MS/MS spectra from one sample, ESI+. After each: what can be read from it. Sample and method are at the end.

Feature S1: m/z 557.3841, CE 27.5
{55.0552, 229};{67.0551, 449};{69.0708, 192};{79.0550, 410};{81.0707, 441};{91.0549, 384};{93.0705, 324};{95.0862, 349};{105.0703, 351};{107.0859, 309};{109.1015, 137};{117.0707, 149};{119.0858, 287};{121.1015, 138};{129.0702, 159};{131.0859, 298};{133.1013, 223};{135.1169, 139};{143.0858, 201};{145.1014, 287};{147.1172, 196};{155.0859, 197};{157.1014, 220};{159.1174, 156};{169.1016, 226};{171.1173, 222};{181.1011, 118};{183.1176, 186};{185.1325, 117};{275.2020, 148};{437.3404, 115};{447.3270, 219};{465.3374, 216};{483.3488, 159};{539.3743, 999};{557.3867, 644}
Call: Composition C34H53O6+; not identified further. Estimated probability 1.00.
Annotated peaks: 55.0552 = C4H7+; 67.0551 = C5H7+; 69.0708 = C5H9+; 79.0550 = C6H7+; 81.0707 = C6H9+; 91.0549 = C7H7+; 93.0705 = C7H9+; 95.0862 = C7H11+; 105.0703 = C8H9+; 107.0859 = C8H11+; 109.1015 = C8H13+; 117.0707 = C9H9+; 119.0858 = C9H11+; 121.1015 = C9H13+; 129.0702 = C10H9+; 131.0859 = C10H11+; 133.1013 = C10H13+; 135.1169 = C10H15+; 143.0858 = C11H11+; 145.1014 = C11H13+; 147.1172 = C11H15+; 155.0859 = C12H11+; 157.1014 = C12H13+; 159.1174 = C12H15+; 169.1016 = C13H13+; 171.1173 = C13H15+; 181.1011 = C14H13+; 183.1176 = C14H15+; 185.1325 = C14H17+; 275.2020 = C18H27O2+; 447.3270 = C31H43O2+ (C3H10O4 lost); 465.3374 = C31H45O3+ (C3H8O3 lost); 483.3488 = C31H47O4+ (C3H6O2 lost); 539.3743 = C34H51O5+ (H2O lost); 557.3867 = C34H53O6+ precursor

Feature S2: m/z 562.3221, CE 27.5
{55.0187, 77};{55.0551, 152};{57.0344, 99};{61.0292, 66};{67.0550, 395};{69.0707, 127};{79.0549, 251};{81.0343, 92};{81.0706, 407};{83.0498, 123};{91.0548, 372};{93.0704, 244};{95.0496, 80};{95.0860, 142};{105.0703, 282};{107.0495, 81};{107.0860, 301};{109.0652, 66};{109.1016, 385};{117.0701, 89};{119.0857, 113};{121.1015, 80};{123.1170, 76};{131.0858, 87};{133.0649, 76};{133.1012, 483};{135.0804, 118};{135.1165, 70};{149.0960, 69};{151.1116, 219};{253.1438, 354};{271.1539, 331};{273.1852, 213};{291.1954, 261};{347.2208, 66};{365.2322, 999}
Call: Likely formula C27H44O11 ([M+NH4]+, ion C27H48NO11+). Estimated probability 0.99.
Annotated peaks: 55.0187 = C3H3O+; 55.0551 = C4H7+; 57.0344 = C3H5O+; 61.0292 = C2H5O2+; 67.0550 = C5H7+; 69.0707 = C5H9+; 79.0549 = C6H7+; 81.0343 = C5H5O+; 81.0706 = C6H9+; 83.0498 = C5H7O+; 91.0548 = C7H7+; 93.0704 = C7H9+; 95.0496 = C6H7O+; 95.0860 = C7H11+; 105.0703 = C8H9+; 107.0495 = C7H7O+; 107.0860 = C8H11+; 109.0652 = C7H9O+; 109.1016 = C8H13+; 117.0701 = C9H9+; 119.0857 = C9H11+; 121.1015 = C9H13+; 123.1170 = C9H15+; 131.0858 = C10H11+; 133.0649 = C9H9O+; 133.1012 = C10H13+; 135.0804 = C9H11O+; 135.1165 = C10H15+; 149.0960 = C10H13O+; 151.1116 = C10H15O+; 253.1438 = C14H21O4+; 271.1539 = C14H23O5+; 273.1852 = C18H25O2+; 291.1954 = C18H27O3+; 365.2322 = C21H33O5+ (C6H15NO6 lost)

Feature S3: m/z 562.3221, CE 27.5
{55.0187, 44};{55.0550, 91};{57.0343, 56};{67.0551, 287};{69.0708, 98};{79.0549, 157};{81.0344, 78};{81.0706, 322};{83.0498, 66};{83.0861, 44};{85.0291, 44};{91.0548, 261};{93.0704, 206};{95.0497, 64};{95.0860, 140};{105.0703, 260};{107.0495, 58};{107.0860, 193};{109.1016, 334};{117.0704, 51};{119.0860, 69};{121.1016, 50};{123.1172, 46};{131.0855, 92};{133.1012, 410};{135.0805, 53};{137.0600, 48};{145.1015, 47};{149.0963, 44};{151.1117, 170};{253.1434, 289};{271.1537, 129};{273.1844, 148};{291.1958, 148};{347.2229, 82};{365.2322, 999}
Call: Likely formula C27H44O11 ([M+NH4]+, ion C27H48NO11+). Estimated probability 0.99.
Annotated peaks: 55.0187 = C3H3O+; 55.0550 = C4H7+; 57.0343 = C3H5O+; 67.0551 = C5H7+; 69.0708 = C5H9+; 79.0549 = C6H7+; 81.0344 = C5H5O+; 81.0706 = C6H9+; 83.0498 = C5H7O+; 83.0861 = C6H11+; 85.0291 = C4H5O2+; 91.0548 = C7H7+; 93.0704 = C7H9+; 95.0497 = C6H7O+; 95.0860 = C7H11+; 105.0703 = C8H9+; 107.0495 = C7H7O+; 107.0860 = C8H11+; 109.1016 = C8H13+; 117.0704 = C9H9+; 119.0860 = C9H11+; 121.1016 = C9H13+; 123.1172 = C9H15+; 131.0855 = C10H11+; 133.1012 = C10H13+; 135.0805 = C9H11O+; 137.0600 = C8H9O2+; 145.1015 = C11H13+; 149.0963 = C10H13O+; 151.1117 = C10H15O+; 253.1434 = C14H21O4+; 271.1537 = C14H23O5+; 291.1958 = C18H27O3+; 365.2322 = C21H33O5+ (C6H15NO6 lost)

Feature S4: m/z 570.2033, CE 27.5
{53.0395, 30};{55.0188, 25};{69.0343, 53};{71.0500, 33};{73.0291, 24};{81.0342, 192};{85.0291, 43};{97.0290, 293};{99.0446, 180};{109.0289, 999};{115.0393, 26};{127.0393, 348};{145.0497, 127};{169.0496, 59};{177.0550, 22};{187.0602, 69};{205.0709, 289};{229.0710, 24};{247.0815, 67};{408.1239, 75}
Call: Composition C22H36NO16+; not identified further. Likely class: Carboxylic acids and derivatives. Estimated probability 0.99.
Annotated peaks: 69.0343 = C4H5O+; 81.0342 = C5H5O+; 85.0291 = C4H5O2+; 97.0290 = C5H5O2+; 99.0446 = C5H7O2+; 109.0289 = C6H5O2+; 127.0393 = C6H7O3+; 145.0497 = C6H9O4+; 169.0496 = C8H9O4+; 187.0602 = C8H11O5+; 205.0709 = C8H13O6+; 247.0815 = C10H15O7+

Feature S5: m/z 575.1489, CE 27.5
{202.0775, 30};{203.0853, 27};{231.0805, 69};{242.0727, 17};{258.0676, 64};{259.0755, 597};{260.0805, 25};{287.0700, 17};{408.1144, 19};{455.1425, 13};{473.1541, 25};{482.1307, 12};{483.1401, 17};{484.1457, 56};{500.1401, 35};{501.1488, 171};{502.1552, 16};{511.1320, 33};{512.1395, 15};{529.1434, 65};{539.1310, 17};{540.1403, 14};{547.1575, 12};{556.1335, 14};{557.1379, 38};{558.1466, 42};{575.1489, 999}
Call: Likely formula C38H22O6 ([M+H]+, ion C38H23O6+). Estimated probability 0.92.
Chance of each structure for C38H22O6 [M+H]+: O=C1C(O)=C(C2=C(O)C(=O)c3c(-c4ccc(O)cc4)ccc4cccc2c34)c2cccc3ccc(-c4ccc(O)cc4)c1c23: 0.12; O=C1c2c(-c3ccccc3)ccc3ccc4c(c23)C2C3c5c(ccc6ccc(-c7ccccc7)c(c56)C(=O)C3(O)O4)OC12O: 0.10; something else: 0.78
Annotated peaks: 203.0853 = C16H11+; 231.0805 = C17H11O+; 258.0676 = C18H10O2+•; 259.0755 = C18H11O2+; 473.1541 = C35H21O2+ (C3H2O4 lost); 501.1488 = C36H21O3+ (C2H2O3 lost); 529.1434 = C37H21O4+ (CH2O2 lost); 557.1379 = C38H21O5+ (H2O lost); 575.1489 = C38H23O6+ precursor

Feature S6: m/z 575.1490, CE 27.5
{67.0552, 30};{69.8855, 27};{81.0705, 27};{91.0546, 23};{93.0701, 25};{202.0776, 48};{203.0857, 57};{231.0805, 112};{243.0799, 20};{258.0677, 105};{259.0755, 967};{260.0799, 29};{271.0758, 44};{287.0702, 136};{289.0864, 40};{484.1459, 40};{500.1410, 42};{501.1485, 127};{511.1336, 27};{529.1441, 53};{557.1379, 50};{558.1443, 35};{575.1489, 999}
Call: Likely formula C38H22O6 ([M+H]+, ion C38H23O6+). Estimated probability 0.94.
Chance of each structure for C38H22O6 [M+H]+: O=C1C(O)=C(C2=C(O)C(=O)c3c(-c4ccc(O)cc4)ccc4cccc2c34)c2cccc3ccc(-c4ccc(O)cc4)c1c23: 0.12; O=C1c2c(-c3ccccc3)ccc3ccc4c(c23)C2C3c5c(ccc6ccc(-c7ccccc7)c(c56)C(=O)C3(O)O4)OC12O: 0.10; something else: 0.78
Annotated peaks: 203.0857 = C16H11+; 231.0805 = C17H11O+; 258.0677 = C18H10O2+•; 259.0755 = C18H11O2+; 271.0758 = C19H11O2+; 287.0702 = C19H11O3+; 289.0864 = C19H13O3+; 501.1485 = C36H21O3+ (C2H2O3 lost); 529.1441 = C37H21O4+ (CH2O2 lost); 557.1379 = C38H21O5+ (H2O lost); 575.1489 = C38H23O6+ precursor

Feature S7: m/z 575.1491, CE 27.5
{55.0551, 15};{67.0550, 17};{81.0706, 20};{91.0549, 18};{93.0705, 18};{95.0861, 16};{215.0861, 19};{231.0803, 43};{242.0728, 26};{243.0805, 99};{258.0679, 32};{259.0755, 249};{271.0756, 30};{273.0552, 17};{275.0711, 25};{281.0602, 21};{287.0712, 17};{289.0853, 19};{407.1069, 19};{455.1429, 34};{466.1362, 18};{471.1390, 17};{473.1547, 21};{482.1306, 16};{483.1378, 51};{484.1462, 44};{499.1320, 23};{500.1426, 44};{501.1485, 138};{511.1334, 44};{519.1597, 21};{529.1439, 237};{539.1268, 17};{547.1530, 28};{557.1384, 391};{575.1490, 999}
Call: Likely formula C38H22O6 ([M+H]+, ion C38H23O6+). Estimated probability 0.93.
Chance of each structure for C38H22O6 [M+H]+: O=C1C(O)=C(C2=C(O)C(=O)c3c(-c4ccc(O)cc4)ccc4cccc2c34)c2cccc3ccc(-c4ccc(O)cc4)c1c23: 0.12; O=C1c2c(-c3ccccc3)ccc3ccc4c(c23)C2C3c5c(ccc6ccc(-c7ccccc7)c(c56)C(=O)C3(O)O4)OC12O: 0.10; something else: 0.78
Annotated peaks: 91.0549 = C7H7+; 215.0861 = C17H11+; 231.0803 = C17H11O+; 243.0805 = C18H11O+; 259.0755 = C18H11O2+; 271.0756 = C19H11O2+; 275.0711 = C18H11O3+; 287.0712 = C19H11O3+; 455.1429 = C35H19O+ (C3H4O5 lost); 471.1390 = C35H19O2+ (C3H4O4 lost); 473.1547 = C35H21O2+ (C3H2O4 lost); 483.1378 = C36H19O2+ (C2H4O4 lost); 484.1462 = C36H20O2+•; 500.1426 = C36H20O3+•; 501.1485 = C36H21O3+ (C2H2O3 lost); 511.1334 = C37H19O3+ (CH2O2 + H2O lost); 519.1597 = C36H23O4+ (C2O2 lost); 529.1439 = C37H21O4+ (CH2O2 lost); 557.1384 = C38H21O5+ (H2O lost); 575.1490 = C38H23O6+ precursor

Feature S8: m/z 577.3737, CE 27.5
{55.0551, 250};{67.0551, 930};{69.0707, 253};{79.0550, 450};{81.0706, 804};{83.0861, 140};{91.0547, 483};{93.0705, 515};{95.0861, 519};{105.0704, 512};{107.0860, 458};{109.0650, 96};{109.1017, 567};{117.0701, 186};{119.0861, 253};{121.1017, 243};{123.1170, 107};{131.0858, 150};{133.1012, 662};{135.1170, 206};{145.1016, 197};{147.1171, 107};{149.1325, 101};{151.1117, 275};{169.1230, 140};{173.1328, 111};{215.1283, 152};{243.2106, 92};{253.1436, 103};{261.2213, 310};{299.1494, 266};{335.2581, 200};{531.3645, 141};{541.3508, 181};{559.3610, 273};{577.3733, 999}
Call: Composition C33H53O8+; not identified further. Estimated probability 0.93.
Annotated peaks: 55.0551 = C4H7+; 67.0551 = C5H7+; 69.0707 = C5H9+; 79.0550 = C6H7+; 81.0706 = C6H9+; 83.0861 = C6H11+; 91.0547 = C7H7+; 93.0705 = C7H9+; 95.0861 = C7H11+; 105.0704 = C8H9+; 107.0860 = C8H11+; 109.0650 = C7H9O+; 109.1017 = C8H13+; 117.0701 = C9H9+; 119.0861 = C9H11+; 121.1017 = C9H13+; 123.1170 = C9H15+; 131.0858 = C10H11+; 133.1012 = C10H13+; 135.1170 = C10H15+; 145.1016 = C11H13+; 147.1171 = C11H15+; 149.1325 = C11H17+; 151.1117 = C10H15O+; 169.1230 = C10H17O2+; 173.1328 = C13H17+; 215.1283 = C11H19O4+; 243.2106 = C18H27+; 253.1436 = C14H21O4+; 261.2213 = C18H29O+; 299.1494 = C15H23O6+; 335.2581 = C21H35O3+; 577.3733 = C33H53O8+ precursor

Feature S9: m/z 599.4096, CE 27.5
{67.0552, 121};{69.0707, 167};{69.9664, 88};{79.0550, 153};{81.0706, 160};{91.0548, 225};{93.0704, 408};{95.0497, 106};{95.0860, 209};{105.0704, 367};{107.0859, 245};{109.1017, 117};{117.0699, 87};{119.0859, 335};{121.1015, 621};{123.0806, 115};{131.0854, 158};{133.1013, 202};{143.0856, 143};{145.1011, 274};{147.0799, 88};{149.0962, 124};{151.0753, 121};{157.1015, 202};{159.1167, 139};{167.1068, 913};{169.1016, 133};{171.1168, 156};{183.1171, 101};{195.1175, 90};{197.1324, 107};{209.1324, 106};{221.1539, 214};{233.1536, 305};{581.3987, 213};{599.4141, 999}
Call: Composition C40H55O4+; not identified further. Estimated probability 0.94.
Annotated peaks: 67.0552 = C5H7+; 69.0707 = C5H9+; 79.0550 = C6H7+; 81.0706 = C6H9+; 91.0548 = C7H7+; 93.0704 = C7H9+; 95.0497 = C6H7O+; 95.0860 = C7H11+; 105.0704 = C8H9+; 107.0859 = C8H11+; 109.1017 = C8H13+; 117.0699 = C9H9+; 119.0859 = C9H11+; 121.1015 = C9H13+; 123.0806 = C8H11O+; 131.0854 = C10H11+; 133.1013 = C10H13+; 143.0856 = C11H11+; 145.1011 = C11H13+; 147.0799 = C10H11O+; 149.0962 = C10H13O+; 151.0753 = C9H11O2+; 157.1015 = C12H13+; 159.1167 = C12H15+; 167.1068 = C10H15O2+; 169.1016 = C13H13+; 171.1168 = C13H15+; 183.1171 = C14H15+; 195.1175 = C15H15+; 197.1324 = C15H17+; 209.1324 = C16H17+; 221.1539 = C14H21O2+; 233.1536 = C15H21O2+; 581.3987 = C40H53O3+ (H2O lost); 599.4141 = C40H55O4+ precursor

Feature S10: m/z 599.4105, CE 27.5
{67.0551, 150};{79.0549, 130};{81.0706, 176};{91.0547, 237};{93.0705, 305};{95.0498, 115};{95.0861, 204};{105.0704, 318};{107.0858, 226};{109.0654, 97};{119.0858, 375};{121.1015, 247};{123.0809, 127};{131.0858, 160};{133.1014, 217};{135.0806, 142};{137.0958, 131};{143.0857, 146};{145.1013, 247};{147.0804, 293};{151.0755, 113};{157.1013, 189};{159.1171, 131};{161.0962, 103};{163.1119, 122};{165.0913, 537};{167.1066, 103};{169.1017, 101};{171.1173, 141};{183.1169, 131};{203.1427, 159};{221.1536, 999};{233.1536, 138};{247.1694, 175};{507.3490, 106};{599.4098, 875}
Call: Composition C40H55O4+; not identified further. Estimated probability 0.96.
Annotated peaks: 67.0551 = C5H7+; 79.0549 = C6H7+; 81.0706 = C6H9+; 91.0547 = C7H7+; 93.0705 = C7H9+; 95.0498 = C6H7O+; 95.0861 = C7H11+; 105.0704 = C8H9+; 107.0858 = C8H11+; 109.0654 = C7H9O+; 119.0858 = C9H11+; 121.1015 = C9H13+; 123.0809 = C8H11O+; 131.0858 = C10H11+; 133.1014 = C10H13+; 135.0806 = C9H11O+; 137.0958 = C9H13O+; 143.0857 = C11H11+; 145.1013 = C11H13+; 147.0804 = C10H11O+; 151.0755 = C9H11O2+; 157.1013 = C12H13+; 159.1171 = C12H15+; 161.0962 = C11H13O+; 163.1119 = C11H15O+; 165.0913 = C10H13O2+; 167.1066 = C10H15O2+; 169.1017 = C13H13+; 171.1173 = C13H15+; 183.1169 = C14H15+; 203.1427 = C14H19O+; 221.1536 = C14H21O2+; 233.1536 = C15H21O2+; 247.1694 = C16H23O2+; 507.3490 = C33H47O4+ (C7H8 lost); 599.4098 = C40H55O4+ precursor

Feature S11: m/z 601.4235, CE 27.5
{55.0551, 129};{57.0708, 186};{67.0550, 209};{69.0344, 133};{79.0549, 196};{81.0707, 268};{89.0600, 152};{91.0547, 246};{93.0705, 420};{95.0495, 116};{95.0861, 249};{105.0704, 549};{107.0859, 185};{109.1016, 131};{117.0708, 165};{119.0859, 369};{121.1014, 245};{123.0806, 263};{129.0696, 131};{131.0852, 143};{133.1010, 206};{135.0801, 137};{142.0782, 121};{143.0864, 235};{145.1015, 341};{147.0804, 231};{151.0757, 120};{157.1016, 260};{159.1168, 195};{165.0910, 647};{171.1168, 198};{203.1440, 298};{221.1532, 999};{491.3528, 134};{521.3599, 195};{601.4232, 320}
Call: Composition C40H57O4+; not identified further. Estimated probability 0.98.
Annotated peaks: 55.0551 = C4H7+; 57.0708 = C4H9+; 67.0550 = C5H7+; 69.0344 = C4H5O+; 79.0549 = C6H7+; 81.0707 = C6H9+; 91.0547 = C7H7+; 93.0705 = C7H9+; 95.0495 = C6H7O+; 95.0861 = C7H11+; 105.0704 = C8H9+; 107.0859 = C8H11+; 109.1016 = C8H13+; 117.0708 = C9H9+; 119.0859 = C9H11+; 121.1014 = C9H13+; 123.0806 = C8H11O+; 129.0696 = C10H9+; 131.0852 = C10H11+; 133.1010 = C10H13+; 135.0801 = C9H11O+; 142.0782 = C11H10+•; 143.0864 = C11H11+; 145.1015 = C11H13+; 147.0804 = C10H11O+; 151.0757 = C9H11O2+; 157.1016 = C12H13+; 159.1168 = C12H15+; 165.0910 = C10H13O2+; 171.1168 = C13H15+; 203.1440 = C14H19O+; 221.1532 = C14H21O2+; 491.3528 = C33H47O3+ (C7H10O lost); 601.4232 = C40H57O4+ precursor

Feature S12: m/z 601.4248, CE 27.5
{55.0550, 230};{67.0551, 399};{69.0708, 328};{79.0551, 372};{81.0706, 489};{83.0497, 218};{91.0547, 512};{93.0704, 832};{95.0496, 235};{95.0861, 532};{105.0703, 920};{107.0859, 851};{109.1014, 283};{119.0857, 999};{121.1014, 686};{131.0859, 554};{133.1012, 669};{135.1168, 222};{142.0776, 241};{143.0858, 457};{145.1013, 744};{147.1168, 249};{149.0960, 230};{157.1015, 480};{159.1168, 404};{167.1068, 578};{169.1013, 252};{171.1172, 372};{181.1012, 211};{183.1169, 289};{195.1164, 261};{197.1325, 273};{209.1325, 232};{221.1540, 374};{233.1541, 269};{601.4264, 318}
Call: Composition C40H57O4+; not identified further. Estimated probability 0.99.
Annotated peaks: 55.0550 = C4H7+; 67.0551 = C5H7+; 69.0708 = C5H9+; 79.0551 = C6H7+; 81.0706 = C6H9+; 83.0497 = C5H7O+; 91.0547 = C7H7+; 93.0704 = C7H9+; 95.0496 = C6H7O+; 95.0861 = C7H11+; 105.0703 = C8H9+; 107.0859 = C8H11+; 109.1014 = C8H13+; 119.0857 = C9H11+; 121.1014 = C9H13+; 131.0859 = C10H11+; 133.1012 = C10H13+; 135.1168 = C10H15+; 142.0776 = C11H10+•; 143.0858 = C11H11+; 145.1013 = C11H13+; 147.1168 = C11H15+; 149.0960 = C10H13O+; 157.1015 = C12H13+; 159.1168 = C12H15+; 167.1068 = C10H15O2+; 169.1013 = C13H13+; 171.1172 = C13H15+; 181.1012 = C14H13+; 183.1169 = C14H15+; 195.1164 = C15H15+; 197.1325 = C15H17+; 209.1325 = C16H17+; 221.1540 = C14H21O2+; 233.1541 = C15H21O2+; 601.4264 = C40H57O4+ precursor

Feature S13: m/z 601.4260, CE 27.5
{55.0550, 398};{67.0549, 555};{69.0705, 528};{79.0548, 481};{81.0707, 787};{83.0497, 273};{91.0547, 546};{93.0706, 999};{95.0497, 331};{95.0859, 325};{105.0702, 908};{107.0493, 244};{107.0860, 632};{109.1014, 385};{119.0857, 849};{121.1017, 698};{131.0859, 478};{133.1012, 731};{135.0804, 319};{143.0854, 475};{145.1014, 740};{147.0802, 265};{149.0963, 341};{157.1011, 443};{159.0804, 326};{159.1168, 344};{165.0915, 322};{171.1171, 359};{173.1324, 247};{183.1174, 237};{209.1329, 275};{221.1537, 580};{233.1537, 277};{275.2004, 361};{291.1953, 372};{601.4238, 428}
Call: Composition C40H57O4+; not identified further. Estimated probability 0.99.
Annotated peaks: 55.0550 = C4H7+; 67.0549 = C5H7+; 69.0705 = C5H9+; 79.0548 = C6H7+; 81.0707 = C6H9+; 83.0497 = C5H7O+; 91.0547 = C7H7+; 93.0706 = C7H9+; 95.0497 = C6H7O+; 95.0859 = C7H11+; 105.0702 = C8H9+; 107.0493 = C7H7O+; 107.0860 = C8H11+; 109.1014 = C8H13+; 119.0857 = C9H11+; 121.1017 = C9H13+; 131.0859 = C10H11+; 133.1012 = C10H13+; 135.0804 = C9H11O+; 143.0854 = C11H11+; 145.1014 = C11H13+; 147.0802 = C10H11O+; 149.0963 = C10H13O+; 157.1011 = C12H13+; 159.0804 = C11H11O+; 159.1168 = C12H15+; 165.0915 = C10H13O2+; 171.1171 = C13H15+; 173.1324 = C13H17+; 183.1174 = C14H15+; 209.1329 = C16H17+; 221.1537 = C14H21O2+; 233.1537 = C15H21O2+; 275.2004 = C18H27O2+; 291.1953 = C18H27O3+; 601.4238 = C40H57O4+ precursor

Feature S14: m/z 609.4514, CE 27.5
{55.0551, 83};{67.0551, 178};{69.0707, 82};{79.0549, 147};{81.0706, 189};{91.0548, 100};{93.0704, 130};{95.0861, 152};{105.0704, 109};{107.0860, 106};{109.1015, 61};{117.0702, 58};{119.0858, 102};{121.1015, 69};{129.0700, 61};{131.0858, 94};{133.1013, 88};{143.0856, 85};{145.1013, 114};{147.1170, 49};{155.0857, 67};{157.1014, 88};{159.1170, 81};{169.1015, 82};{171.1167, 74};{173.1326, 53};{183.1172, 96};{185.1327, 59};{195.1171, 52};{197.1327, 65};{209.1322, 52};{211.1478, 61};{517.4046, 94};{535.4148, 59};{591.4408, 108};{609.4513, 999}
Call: Composition C39H61O5+; not identified further. Estimated probability 0.95.
Annotated peaks: 55.0551 = C4H7+; 67.0551 = C5H7+; 69.0707 = C5H9+; 79.0549 = C6H7+; 81.0706 = C6H9+; 91.0548 = C7H7+; 93.0704 = C7H9+; 95.0861 = C7H11+; 105.0704 = C8H9+; 107.0860 = C8H11+; 109.1015 = C8H13+; 117.0702 = C9H9+; 119.0858 = C9H11+; 121.1015 = C9H13+; 129.0700 = C10H9+; 131.0858 = C10H11+; 133.1013 = C10H13+; 143.0856 = C11H11+; 145.1013 = C11H13+; 147.1170 = C11H15+; 155.0857 = C12H11+; 157.1014 = C12H13+; 159.1170 = C12H15+; 169.1015 = C13H13+; 171.1167 = C13H15+; 173.1326 = C13H17+; 183.1172 = C14H15+; 185.1327 = C14H17+; 195.1171 = C15H15+; 197.1327 = C15H17+; 209.1322 = C16H17+; 211.1478 = C16H19+; 517.4046 = C36H53O2+ (C3H8O3 lost); 535.4148 = C36H55O3+ (C3H6O2 lost); 591.4408 = C39H59O4+ (H2O lost); 609.4513 = C39H61O5+ precursor

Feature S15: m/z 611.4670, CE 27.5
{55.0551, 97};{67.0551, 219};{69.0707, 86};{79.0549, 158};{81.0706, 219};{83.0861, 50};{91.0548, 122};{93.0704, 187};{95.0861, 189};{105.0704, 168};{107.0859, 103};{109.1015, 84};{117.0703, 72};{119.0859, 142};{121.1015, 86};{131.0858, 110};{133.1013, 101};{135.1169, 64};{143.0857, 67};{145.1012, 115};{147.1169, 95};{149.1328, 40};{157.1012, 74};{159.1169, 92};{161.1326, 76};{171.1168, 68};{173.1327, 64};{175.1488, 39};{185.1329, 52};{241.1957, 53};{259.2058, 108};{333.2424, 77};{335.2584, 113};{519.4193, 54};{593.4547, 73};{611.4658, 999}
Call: Composition C39H63O5+; not identified further. Estimated probability 0.99.
Annotated peaks: 55.0551 = C4H7+; 67.0551 = C5H7+; 69.0707 = C5H9+; 79.0549 = C6H7+; 81.0706 = C6H9+; 83.0861 = C6H11+; 91.0548 = C7H7+; 93.0704 = C7H9+; 95.0861 = C7H11+; 105.0704 = C8H9+; 107.0859 = C8H11+; 109.1015 = C8H13+; 117.0703 = C9H9+; 119.0859 = C9H11+; 121.1015 = C9H13+; 131.0858 = C10H11+; 133.1013 = C10H13+; 135.1169 = C10H15+; 143.0857 = C11H11+; 145.1012 = C11H13+; 147.1169 = C11H15+; 149.1328 = C11H17+; 157.1012 = C12H13+; 159.1169 = C12H15+; 161.1326 = C12H17+; 171.1168 = C13H15+; 173.1327 = C13H17+; 175.1488 = C13H19+; 185.1329 = C14H17+; 241.1957 = C18H25+; 259.2058 = C18H27O+; 333.2424 = C21H33O3+; 335.2584 = C21H35O3+; 519.4193 = C36H55O2+ (C3H8O3 lost); 611.4658 = C39H63O5+ precursor

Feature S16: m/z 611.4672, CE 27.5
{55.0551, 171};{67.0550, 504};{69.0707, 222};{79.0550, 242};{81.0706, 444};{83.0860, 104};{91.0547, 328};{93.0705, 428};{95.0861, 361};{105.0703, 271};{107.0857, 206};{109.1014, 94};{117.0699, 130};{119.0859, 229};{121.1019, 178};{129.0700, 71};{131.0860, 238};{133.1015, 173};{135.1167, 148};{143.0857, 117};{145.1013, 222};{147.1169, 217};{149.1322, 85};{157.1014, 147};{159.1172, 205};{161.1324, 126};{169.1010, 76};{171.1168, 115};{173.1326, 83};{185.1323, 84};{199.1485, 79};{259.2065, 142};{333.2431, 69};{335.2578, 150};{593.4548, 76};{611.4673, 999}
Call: Composition C39H63O5+; not identified further. Estimated probability 0.99.
Annotated peaks: 55.0551 = C4H7+; 67.0550 = C5H7+; 69.0707 = C5H9+; 79.0550 = C6H7+; 81.0706 = C6H9+; 83.0860 = C6H11+; 91.0547 = C7H7+; 93.0705 = C7H9+; 95.0861 = C7H11+; 105.0703 = C8H9+; 107.0857 = C8H11+; 109.1014 = C8H13+; 117.0699 = C9H9+; 119.0859 = C9H11+; 121.1019 = C9H13+; 129.0700 = C10H9+; 131.0860 = C10H11+; 133.1015 = C10H13+; 135.1167 = C10H15+; 143.0857 = C11H11+; 145.1013 = C11H13+; 147.1169 = C11H15+; 149.1322 = C11H17+; 157.1014 = C12H13+; 159.1172 = C12H15+; 161.1324 = C12H17+; 169.1010 = C13H13+; 171.1168 = C13H15+; 173.1326 = C13H17+; 185.1323 = C14H17+; 199.1485 = C15H19+; 259.2065 = C18H27O+; 333.2431 = C21H33O3+; 335.2578 = C21H35O3+; 611.4673 = C39H63O5+ precursor

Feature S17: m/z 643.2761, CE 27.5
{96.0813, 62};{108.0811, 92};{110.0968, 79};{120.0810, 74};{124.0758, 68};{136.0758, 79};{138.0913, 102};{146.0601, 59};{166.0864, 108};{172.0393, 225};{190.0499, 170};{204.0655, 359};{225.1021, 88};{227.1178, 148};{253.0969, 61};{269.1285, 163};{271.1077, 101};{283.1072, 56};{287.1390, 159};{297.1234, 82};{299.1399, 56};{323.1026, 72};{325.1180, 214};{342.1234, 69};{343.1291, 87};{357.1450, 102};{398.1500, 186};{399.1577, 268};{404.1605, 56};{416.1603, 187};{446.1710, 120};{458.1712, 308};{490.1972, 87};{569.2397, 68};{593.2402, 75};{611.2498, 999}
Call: [M+H]+, C35H38N4O8, C=CC1=C(C)C(=Cc2[nH]c(C3c4[nH]c(Cc5[nH]c(C=O)c(C)c5CCO)c(C)c4C(=O)C3C(=O)OC)c(CCC(=O)O)c2C)NC1=O, Ep-PxB-6 [level 2]. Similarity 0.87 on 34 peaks.
Annotated peaks: 136.0758 = C8H10NO+ (piece *C=C1NC(=O)C(C=C)=C1C); 138.0913 = C8H12NO+; 166.0864 = C9H12NO2+ (piece *Cc1[nH]c(C=O)c(C)c1CCO); 172.0393 = C10H6NO2+; 190.0499 = C10H8NO3+; 204.0655 = C11H10NO3+; 227.1178 = C14H15N2O+; 253.0969 = C15H13N2O2+; 269.1285 = C16H17N2O2+; 271.1077 = C15H15N2O3+; 287.1390 = C16H19N2O3+ (piece *c1[nH]c(C=C2NC(=O)C(C=C)=C2C)c(C)c1CCC(=O)O); 297.1234 = C17H17N2O3+; 299.1399 = C17H19N2O3+; 323.1026 = C18H15N2O4+; 325.1180 = C18H17N2O4+; 357.1450 = C19H21N2O5+; 398.1500 = C24H20N3O3+; 399.1577 = C24H21N3O3+•; 404.1605 = C23H22N3O4+; 416.1603 = C24H22N3O4+; 446.1710 = C25H24N3O5+ (C10H15NO3 lost); 458.1712 = C26H24N3O5+ (C9H15NO3 lost); 490.1972 = C27H28N3O6+ (C8H11NO2 lost); 569.2397 = C32H33N4O6+ (C3H6O2 lost); 593.2402 = C34H33N4O6+ (CH6O2 lost); 611.2498 = C34H35N4O7+ (CH4O lost)

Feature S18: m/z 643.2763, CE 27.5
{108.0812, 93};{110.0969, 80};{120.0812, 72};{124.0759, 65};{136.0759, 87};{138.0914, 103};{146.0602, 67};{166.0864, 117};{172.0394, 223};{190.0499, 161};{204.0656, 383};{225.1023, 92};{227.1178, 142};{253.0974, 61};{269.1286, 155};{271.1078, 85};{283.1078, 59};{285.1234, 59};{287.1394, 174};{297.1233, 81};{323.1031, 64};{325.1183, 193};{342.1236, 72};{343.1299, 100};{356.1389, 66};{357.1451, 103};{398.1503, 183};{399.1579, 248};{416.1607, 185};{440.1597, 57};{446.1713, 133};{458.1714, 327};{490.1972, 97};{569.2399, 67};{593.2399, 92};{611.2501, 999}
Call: Putatively Ep-PxB-6 (C35H38N4O8, [M+H]+): C=CC1=C(C)C(=Cc2[nH]c(C3c4[nH]c(Cc5[nH]c(C=O)c(C)c5CCO)c(C)c4C(=O)C3C(=O)OC)c(CCC(=O)O)c2C)NC1=O. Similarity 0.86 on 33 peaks.
Annotated peaks: 136.0759 = C8H10NO+ (piece *C=C1NC(=O)C(C=C)=C1C); 138.0914 = C8H12NO+; 166.0864 = C9H12NO2+ (piece *Cc1[nH]c(C=O)c(C)c1CCO); 172.0394 = C10H6NO2+; 190.0499 = C10H8NO3+; 204.0656 = C11H10NO3+; 227.1178 = C14H15N2O+; 253.0974 = C15H13N2O2+; 269.1286 = C16H17N2O2+; 271.1078 = C15H15N2O3+; 283.1078 = C16H15N2O3+; 285.1234 = C16H17N2O3+ (piece *c1[nH]c(C=C2NC(=O)C(C=C)=C2C)c(C)c1CCC(=O)O); 287.1394 = C16H19N2O3+ (piece *c1[nH]c(C=C2NC(=O)C(C=C)=C2C)c(C)c1CCC(=O)O); 297.1233 = C17H17N2O3+; 323.1031 = C18H15N2O4+; 325.1183 = C18H17N2O4+; 357.1451 = C19H21N2O5+; 398.1503 = C24H20N3O3+; 399.1579 = C24H21N3O3+•; 416.1607 = C24H22N3O4+; 446.1713 = C25H24N3O5+ (C10H15NO3 lost); 458.1714 = C26H24N3O5+ (C9H15NO3 lost); 490.1972 = C27H28N3O6+ (C8H11NO2 lost); 569.2399 = C32H33N4O6+ (C3H6O2 lost); 593.2399 = C34H33N4O6+ (CH6O2 lost); 611.2501 = C34H35N4O7+ (CH4O lost)

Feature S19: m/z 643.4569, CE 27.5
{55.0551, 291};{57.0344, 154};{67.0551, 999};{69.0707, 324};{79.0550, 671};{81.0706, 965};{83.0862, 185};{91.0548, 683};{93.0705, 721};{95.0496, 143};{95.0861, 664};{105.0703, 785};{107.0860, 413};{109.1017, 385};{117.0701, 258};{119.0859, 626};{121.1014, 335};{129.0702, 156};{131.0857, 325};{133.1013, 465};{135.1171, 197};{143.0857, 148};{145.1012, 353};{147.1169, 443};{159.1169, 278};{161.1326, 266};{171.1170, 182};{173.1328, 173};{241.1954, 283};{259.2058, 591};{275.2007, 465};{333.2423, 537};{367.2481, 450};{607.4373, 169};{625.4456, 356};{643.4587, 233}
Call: Composition C39H63O7+; not identified further. Estimated probability 0.97.
Annotated peaks: 55.0551 = C4H7+; 57.0344 = C3H5O+; 67.0551 = C5H7+; 69.0707 = C5H9+; 79.0550 = C6H7+; 81.0706 = C6H9+; 83.0862 = C6H11+; 91.0548 = C7H7+; 93.0705 = C7H9+; 95.0496 = C6H7O+; 95.0861 = C7H11+; 105.0703 = C8H9+; 107.0860 = C8H11+; 109.1017 = C8H13+; 117.0701 = C9H9+; 119.0859 = C9H11+; 121.1014 = C9H13+; 129.0702 = C10H9+; 131.0857 = C10H11+; 133.1013 = C10H13+; 135.1171 = C10H15+; 143.0857 = C11H11+; 145.1012 = C11H13+; 147.1169 = C11H15+; 159.1169 = C12H15+; 161.1326 = C12H17+; 171.1170 = C13H15+; 173.1328 = C13H17+; 241.1954 = C18H25+; 259.2058 = C18H27O+; 275.2007 = C18H27O2+; 333.2423 = C21H33O3+; 367.2481 = C21H35O5+; 607.4373 = C39H59O5+ (2 H2O lost); 625.4456 = C39H61O6+ (H2O lost); 643.4587 = C39H63O7+ precursor

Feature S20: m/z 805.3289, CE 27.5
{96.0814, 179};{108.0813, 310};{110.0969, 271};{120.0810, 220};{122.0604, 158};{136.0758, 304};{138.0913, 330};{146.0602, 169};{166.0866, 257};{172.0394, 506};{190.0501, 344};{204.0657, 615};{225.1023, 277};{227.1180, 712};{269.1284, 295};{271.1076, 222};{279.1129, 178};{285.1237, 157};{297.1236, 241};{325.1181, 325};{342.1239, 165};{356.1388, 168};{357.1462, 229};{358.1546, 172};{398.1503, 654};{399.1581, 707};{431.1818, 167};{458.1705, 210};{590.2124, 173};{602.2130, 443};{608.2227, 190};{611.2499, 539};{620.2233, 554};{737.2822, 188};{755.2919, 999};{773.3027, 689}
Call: Likely formula C41H48N4O13 ([M+H]+, ion C41H49N4O13+). Estimated probability 1.00.
Annotated peaks: 96.0814 = C6H10N+; 108.0813 = C7H10N+; 110.0969 = C7H12N+; 120.0810 = C8H10N+; 122.0604 = C7H8NO+; 136.0758 = C8H10NO+; 138.0913 = C8H12NO+; 146.0602 = C9H8NO+; 166.0866 = C9H12NO2+; 172.0394 = C10H6NO2+; 190.0501 = C10H8NO3+; 204.0657 = C11H10NO3+; 225.1023 = C14H13N2O+; 227.1180 = C14H15N2O+; 269.1284 = C16H17N2O2+; 271.1076 = C15H15N2O3+; 279.1129 = C17H15N2O2+; 285.1237 = C16H17N2O3+; 297.1236 = C17H17N2O3+; 325.1181 = C18H17N2O4+; 342.1239 = C21H16N3O2+; 356.1388 = C19H20N2O5+•; 357.1462 = C19H21N2O5+; 358.1546 = C22H20N3O2+; 398.1503 = C24H20N3O3+; 399.1581 = C24H21N3O3+•; 458.1705 = C26H24N3O5+; 590.2124 = C28H34N2O12+•; 602.2130 = C32H32N3O9+; 737.2822 = C40H41N4O10+ (CH8O3 lost); 755.2919 = C40H43N4O11+ (CH6O2 lost); 773.3027 = C40H45N4O12+ (CH4O lost)

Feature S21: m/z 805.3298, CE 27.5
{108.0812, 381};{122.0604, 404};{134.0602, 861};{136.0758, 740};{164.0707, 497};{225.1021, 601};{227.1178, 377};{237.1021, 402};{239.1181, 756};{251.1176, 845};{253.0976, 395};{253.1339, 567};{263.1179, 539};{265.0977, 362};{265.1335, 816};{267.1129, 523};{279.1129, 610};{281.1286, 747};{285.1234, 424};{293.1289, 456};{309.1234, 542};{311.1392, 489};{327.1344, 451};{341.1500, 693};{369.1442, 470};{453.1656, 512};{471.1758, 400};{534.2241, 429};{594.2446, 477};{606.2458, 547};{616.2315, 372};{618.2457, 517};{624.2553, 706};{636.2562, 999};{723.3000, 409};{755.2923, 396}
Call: Likely formula C41H48N4O13 ([M+H]+, ion C41H49N4O13+). Likely class: Tetrapyrroles and derivatives. Estimated probability 0.96.
Annotated peaks: 108.0812 = C7H10N+; 122.0604 = C7H8NO+; 134.0602 = C8H8NO+; 136.0758 = C8H10NO+; 164.0707 = C9H10NO2+; 225.1021 = C14H13N2O+; 227.1178 = C14H15N2O+; 237.1021 = C15H13N2O+; 239.1181 = C15H15N2O+; 251.1176 = C16H15N2O+; 253.0976 = C15H13N2O2+; 253.1339 = C16H17N2O+; 263.1179 = C17H15N2O+; 265.0977 = C16H13N2O2+; 265.1335 = C17H17N2O+; 267.1129 = C16H15N2O2+; 279.1129 = C17H15N2O2+; 281.1286 = C17H17N2O2+; 285.1234 = C16H17N2O3+; 293.1289 = C18H17N2O2+; 309.1234 = C18H17N2O3+; 311.1392 = C18H19N2O3+; 327.1344 = C18H19N2O4+; 341.1500 = C19H21N2O4+; 369.1442 = C20H21N2O5+; 453.1656 = C24H25N2O7+; 471.1758 = C24H27N2O8+; 534.2241 = C29H32N3O7+; 594.2446 = C31H36N3O9+; 606.2458 = C32H36N3O9+ (C9H13NO4 lost); 616.2315 = C33H34N3O9+ (C8H15NO4 lost); 618.2457 = C33H36N3O9+ (C8H13NO4 lost); 624.2553 = C32H38N3O10+ (C9H11NO3 lost); 636.2562 = C33H38N3O10+ (C8H11NO3 lost); 723.3000 = C37H45N3O12+•; 755.2923 = C40H43N4O11+ (CH6O2 lost)

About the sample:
Species named by the depositors: Musa balbisiana
Acquired on: Q Exactive
Project: Reference metabolome of Musa balbisiana, several tissues, redundant spectra removed
